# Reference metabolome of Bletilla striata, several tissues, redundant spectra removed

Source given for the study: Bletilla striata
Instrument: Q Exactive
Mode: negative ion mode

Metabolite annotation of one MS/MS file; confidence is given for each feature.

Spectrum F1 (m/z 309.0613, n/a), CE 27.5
strong (>30%): 193.0504 [C10H9O4- (*OC(=O)C=Cc1ccc(O)c(OC)c1)] 134.0373 [C8H6O2-•] 133.0143 [C4H5O5- (*OC(CC(=O)O)C(=O)O)]
medium (5-30%): 149.0602 117.0346 [C8H5O-] 115.0037 [C4H3O4- (*C(CC(=O)O)C(=O)O)] 71.0138 [C3H3O2-] 59.0138
weak (<5%): 194.0539 178.0264
Assignment: Neutral formula C14H14O8 ([M-H]-); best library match feruloyl malate, SMILES O(C(=O)C=Cc1ccc(O)c(OC)c1)C(CC(=O)O)C(=O)O. Isomers are not excluded.

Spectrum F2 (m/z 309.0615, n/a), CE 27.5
strong (>30%): 193.0506 [C10H9O4- (*OC(=O)C=Cc1ccc(O)c(OC)c1)] 134.0375 [C8H6O2-•] 133.0143 [C4H5O5- (*OC(CC(=O)O)C(=O)O)] 115.0038 [C4H3O4- (*C(CC(=O)O)C(=O)O)]
medium (5-30%): 117.0346 [C8H5O-] 71.0139 [C3H3O2-] 59.0137
weak (<5%): 72.9929 [C2HO3-]
Assignment: C14H14O8, seen as [M-H]-. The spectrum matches feruloyl malate, OC(=O)C(CC(=O)O)OC(=O)C=Cc1ccc(O)c(OC)c1 (MSI level 2). Class: Cinnamic acids and derivatives.

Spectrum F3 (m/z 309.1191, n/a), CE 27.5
strong (>30%): 309.1187 [C12H21O9- precursor] 89.0244 [C3H5O3-] 71.0138 [C3H3O2-] 59.0138 [C2H3O2-]
medium (5-30%): 147.0664 [C6H11O4-] 129.0557 [C6H9O3-] 119.0350 [C4H7O4-] 113.0245 [C5H5O3-] 101.0244 [C4H5O3-] 85.0295 [C4H5O2-]
weak (<5%): 161.0454 [C6H9O5-] 130.0869 95.0139 [C5H3O2-] 72.9929 [C2HO3-]
Assignment: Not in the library, but it fragments like Trehalose (OCC1OC(OC2OC(CO)C(O)C(O)C2O)C(O)C(O)C1O) offset by -31.9898 = -O2. Likely C12H22O9, observed as [M-H]-. Probably two oxygens fewer; the site is not known.

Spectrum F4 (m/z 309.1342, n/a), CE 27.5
strong (>30%): 205.1232 [C13H17O2-] 59.0138 [C2H3O2-]
medium (5-30%): 161.1339 [C12H17-]
Assignment: Likely formula C16H22O6 ([M-H]-, ion C16H21O6-).

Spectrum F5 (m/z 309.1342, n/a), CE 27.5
strong (>30%): 205.1231 [C13H17O2-] 59.0138 [C2H3O2-]
medium (5-30%): 291.1966 161.1335 [C12H17-]
Assignment: Likely formula C16H22O6 ([M-H]-, ion C16H21O6-).

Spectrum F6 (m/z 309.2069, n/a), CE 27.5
strong (>30%): 309.2065 [C18H29O4- precursor] 291.1965 [C18H27O3-] 171.1024 [C9H15O3-] 155.1077 [C9H15O2-] 137.0971 [C9H13O-]
medium (5-30%): 292.2004 265.2166 263.2015 [C17H27O2-] 247.2060 211.1332 209.1542 209.1181 [C12H17O3-] 193.1231 [C12H17O2-] 153.0921 [C9H13O2-] 139.1130 [C9H15O-] 127.1126 [C8H15O-] 99.0814 [C6H11O-] 84.0217 83.0503 [C5H7O-] 80.0267
weak (<5%): 197.1176 151.1126 [C10H15O-] 125.0968 [C8H13O-] 97.0656 [C6H9O-] 81.0344 [C5H5O-]
Assignment: Composition C18H29O4-; not identified further.

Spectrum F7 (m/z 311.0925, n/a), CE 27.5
strong (>30%): 311.0924 [C18H15O5- precursor] 249.0920 [C17H13O2-] 93.0346 [C6H5O-]
medium (5-30%): 293.0819 [C18H13O4-] 221.0973 [C16H13O-] 219.0810 195.0818 [C14H11O-] 163.0401 [C9H7O3-] 147.0453 [C9H7O2-] 143.0503 [C10H7O-] 119.0503 [C8H7O-] 115.0555 [C9H7-] 96.9931 [C4HO3-] 59.0138 [C2H3O2-]
weak (<5%): 250.0960 223.1124 207.0812 [C15H11O-] 158.0368 145.0292 [C9H5O2-] 133.0297 [C8H5O2-] 131.0504 [C9H7O-] 130.0423 123.0452 [C7H7O2-] 117.0349 [C8H5O-]
Assignment: Likely formula C18H16O5 ([M-H]-, ion C18H15O5-).

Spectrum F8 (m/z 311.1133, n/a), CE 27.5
strong (>30%): 59.0138 [C2H3O2-]
medium (5-30%): 71.0138 [C3H3O2-]
weak (<5%): 101.0244 [C4H5O3-]
Assignment: Likely formula C15H20O7 ([M-H]-, ion C15H19O7-).
Candidates for C15H20O7 [M-H]-, with the chance of each: CC(=O)OCC1OC(OCc2ccccc2)C(O)C(O)C1O 20%; none of these 80%

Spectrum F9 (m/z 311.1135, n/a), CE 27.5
strong (>30%): 59.0138 [C2H3O2-]
medium (5-30%): 71.0137 [C3H3O2-]
Assignment: Likely formula C15H20O7 ([M-H]-, ion C15H19O7-).
Candidates for C15H20O7 [M-H]-, with the chance of each: CC(=O)OCC1OC(OCc2ccccc2)C(O)C(O)C1O 20%; none of these 80%

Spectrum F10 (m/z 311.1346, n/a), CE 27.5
strong (>30%): 59.0137 [C2H3O2-]
weak (<5%): 251.1134
Assignment: Likely formula C10H20O7 ([M+CH3COO]-, ion C12H23O9-).

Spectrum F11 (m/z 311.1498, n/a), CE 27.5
strong (>30%): 207.1388 [C13H19O2-] 59.0137 [C2H3O2-]
Assignment: Likely formula C16H24O6 ([M-H]-, ion C16H23O6-).

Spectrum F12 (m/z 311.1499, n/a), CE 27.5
strong (>30%): 207.1388 [C13H19O2-] 59.0138 [C2H3O2-]
Assignment: Likely formula C16H24O6 ([M-H]-, ion C16H23O6-).

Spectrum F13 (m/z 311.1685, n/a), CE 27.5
strong (>30%): 311.1683 [C17H27O3S- precursor] 183.0119 [C8H7O3S-]
weak (<5%): 197.0275 [C9H9O3S-] 184.0191
Assignment: Likely formula C17H28O3S ([M-H]-, ion C17H27O3S-). Class: Benzene and substituted derivatives.
Candidates for C17H28O3S [M-H]-, with the chance of each: 4-undecan-3-ylbenzenesulfonic acid, CCCCCCCCC(CC)c1ccc(S(=O)(=O)O)cc1 13%; 4-undecan-6-ylbenzenesulfonic acid, CCCCCC(CCCCC)c1ccc(S(=O)(=O)O)cc1 11%; C11-LAS, CCCCCCC(CCCC)c1ccc(S(=O)(=O)O)cc1 7%; 4-undecan-2-ylbenzenesulfonic acid, CCCCCCCCCC(C)c1ccc(S(=O)(=O)O)cc1 7%; none of these 62%

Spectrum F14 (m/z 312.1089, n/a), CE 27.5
strong (>30%): 61.9883
medium (5-30%): 234.8616 59.0135 [C2H3O2-]
weak (<5%): 157.9048
Assignment: Composition C14H18NO7-; not identified further.

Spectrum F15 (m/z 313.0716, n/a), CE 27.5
strong (>30%): 121.0295 [C7H5O2-]
medium (5-30%): 313.0718 [C17H13O6- precursor] 225.0556 [C14H9O3-]
weak (<5%): 181.0659 [C13H9O-]
Assignment: Likely formula C17H14O6 ([M-H]-, ion C17H13O6-).

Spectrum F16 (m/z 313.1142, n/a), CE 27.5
strong (>30%): 313.1140 [C11H21O10- precursor] 151.0613 [C5H11O5-] 119.0350 [C4H7O4-] 101.0245 [C4H5O3-] 89.0245 [C3H5O3-] 71.0138 [C3H3O2-] 59.0138 [C2H3O2-]
medium (5-30%): 179.0561 [C6H11O6-] 161.0459 [C6H9O5-] 143.0350 [C6H7O4-] 113.0245 [C5H5O3-] 85.0295 [C4H5O2-]
weak (<5%): 131.0351 [C5H7O4-] 95.0140 [C5H3O2-] 73.0295 [C3H5O2-] 72.9930 [C2HO3-]
Assignment: Composition C11H21O10-; not identified further.

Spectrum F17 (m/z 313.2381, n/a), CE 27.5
strong (>30%): 313.2380 [C18H33O4- precursor] 183.1389 [C11H19O2-]
medium (5-30%): 295.2268 129.0921 [C7H13O2-] 99.0816 [C6H11O-]
weak (<5%): 277.2181 [C18H29O2-] 195.1398 [C12H19O2-] 184.1423 127.0768 [C7H11O2-] 111.0816 [C7H11O-] 59.0138 [C2H3O2-] 58.0059
Assignment: Composition C18H33O4-; not identified further. Class: Fatty Acyls.

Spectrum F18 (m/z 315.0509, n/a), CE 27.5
strong (>30%): 315.0509 [C16H11O7- precursor] 300.0272
medium (5-30%): 301.0303 271.0246 164.0114 151.0037 148.0164 107.0139 63.0230
weak (<5%): 283.0241 255.0298 227.0350 [C13H7O4-] 163.0038 83.0128
Assignment: C16H12O7, seen as [M-H]-. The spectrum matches Isorhamnetin, COc1cc(-c2oc3cc(O)cc(O)c3c(=O)c2O)ccc1O (MSI level 2). The spectrum does not separate it from Tamarixetin (COc1ccc(-c2oc3cc(O)cc(O)c3c(=O)c2O)cc1O).

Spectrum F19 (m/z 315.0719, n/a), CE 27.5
strong (>30%): 315.0718 [C13H15O9- precursor] 152.0114 [C7H4O4-•] 109.0297 [C6H5O2-] 108.0217 [C6H4O2-•]
medium (5-30%): 153.0193 [C7H5O4-]
Assignment: Likely formula C13H16O9 ([M-H]-, ion C13H15O9-).
Candidates for C13H16O9 [M-H]-, with the chance of each: gentisic acid 5-O-beta-glucoside, O=C(O)c1cc(OC2OC(CO)C(O)C(O)C2O)ccc1O 15%; Protocatechuic acid 4-O-beta-glucoside, O=C(O)c1ccc(OC2OC(CO)C(O)C(O)C2O)c(O)c1 4%; 2,3-dihydroxybenzoic acid 3-O-glucoside, O=C(O)c1cccc(OC2OC(CO)C(O)C(O)C2O)c1O 3%; 2,5-dihydroxybenzoic acid 2-O-glucoside, O=C(O)c1cc(O)ccc1OC1OC(CO)C(O)C(O)C1O 3%; none of these 75%

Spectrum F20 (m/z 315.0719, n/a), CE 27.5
strong (>30%): 315.0720 [C13H15O9- precursor] 152.0115 [C7H4O4-•] 108.0217 [C6H4O2-•]
medium (5-30%): 153.0195 [C7H5O4-] 109.0297 [C6H5O2-]
Assignment: Likely formula C13H16O9 ([M-H]-, ion C13H15O9-). Class: Organooxygen compounds.
Candidates for C13H16O9 [M-H]-, with the chance of each: gentisic acid 5-O-beta-glucoside, O=C(O)c1cc(OC2OC(CO)C(O)C(O)C2O)ccc1O 15%; Protocatechuic acid 4-O-beta-glucoside, O=C(O)c1ccc(OC2OC(CO)C(O)C(O)C2O)c(O)c1 4%; 2,3-dihydroxybenzoic acid 3-O-glucoside, O=C(O)c1cccc(OC2OC(CO)C(O)C(O)C2O)c1O 3%; 2,5-dihydroxybenzoic acid 2-O-glucoside, O=C(O)c1cc(O)ccc1OC1OC(CO)C(O)C(O)C1O 3%; none of these 75%

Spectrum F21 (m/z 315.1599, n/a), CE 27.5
strong (>30%): 217.0868 [C13H13O3-] 97.0659 [C6H9O-]
medium (5-30%): 315.1577 [C19H23O4- precursor] 218.0898 188.0477 [C11H8O3-•] 187.0397 [C11H7O3-] 173.0607 [C11H9O2-] 163.0763 [C10H11O2-] 159.0451 [C10H7O2-]
Assignment: Composition C19H23O4-; not identified further.

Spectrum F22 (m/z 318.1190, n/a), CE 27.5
strong (>30%): 318.1188 [C13H20NO8- precursor] 89.0244 [C3H5O3-] 71.0137 [C3H3O2-] 59.0138 [C2H3O2-]
medium (5-30%): 156.0666 [C7H10NO3-] 138.0560 [C7H8NO2-] 119.0349 [C4H7O4-] 113.0244 [C5H5O3-] 101.0244 [C4H5O3-] 85.0294 [C4H5O2-]
weak (<5%): 83.0138 [C4H3O2-]
Assignment: Likely formula C13H21NO8 ([M-H]-, ion C13H20NO8-).
